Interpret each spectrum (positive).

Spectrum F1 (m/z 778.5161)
89.0599   100 <C4H9O2+> / 139.1119   88 <C9H15O+> / 133.0860   62 <C6H13O3+> / 121.1013   28 <C9H13+> / 171.1382   27 <C10H19O2+> / 183.1381   24 <C11H19O2+> / 177.1122   18 <C8H17O4+> / 87.0442   16 <C4H7O2+>
81.0702   15 <C6H9+> / 93.0699   12 <C7H9+> / 117.0914   11 <C6H13O2+> / 95.0857   10 <C7H11+> / 111.1170   10 <C8H15+> / 97.1013   9 <C7H13+>
Best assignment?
Ion C36H76NO16+, likely [M+NH4]+ of C36H72O16; structure open. Estimated probability 0.97. Eluted at 8.6 min.

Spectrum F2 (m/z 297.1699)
195.1017   100 <C11H15O3+> / 153.0912   47 <C9H13O2+> / 139.0391   26 <C7H7O3+> / 95.0856   14 <C7H11+> / 279.1600   13 <C16H23O4+ (H2O lost)> / 109.1014   12 <C8H13+> / 107.0856   11 <C8H11+> / 145.1012   10 <C11H13+>
279.1960   10 / 81.0700   10 <C6H9+> / 149.0962   9 <C10H13O+> / 219.1381   9 <C14H19O2+ (C2H6O3 lost)> / 119.0859   9 <C9H11+> / 121.1014   8 <C9H13+>
What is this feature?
Ion C16H25O5+, likely [M+H]+ of C16H24O5; structure open. Estimated probability 0.89. Eluted at 8.6 min.

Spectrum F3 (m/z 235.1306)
235.1313   100 <precursor> / 175.1121   11 <C12H15O+ (H5NaO2 lost)> / 133.1013   7 <C10H13+> / 119.0858   6 <C9H11+> / 189.1278   6 / 147.1170   6 <C11H15+ (CH5NaO3 lost)> / 161.0962   5 <C11H13O+ (CH7NaO2 lost)> / 217.1228   5
203.1062   4 / 105.0701   4 <C8H9+> / 217.1593   4 / 175.1483   4 / 157.1016   4 <C12H13+ (H7NaO3 lost)> / 147.0806   3 <C10H11O+ (C2H9NaO2 lost)>
Annotation?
Best ion formula, uncertain: C12H20NaO3+. Estimated probability 0.61. Eluted at 8.7 min.

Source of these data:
Source given for the study: environmental samples
Instrument: Q Exactive
Material: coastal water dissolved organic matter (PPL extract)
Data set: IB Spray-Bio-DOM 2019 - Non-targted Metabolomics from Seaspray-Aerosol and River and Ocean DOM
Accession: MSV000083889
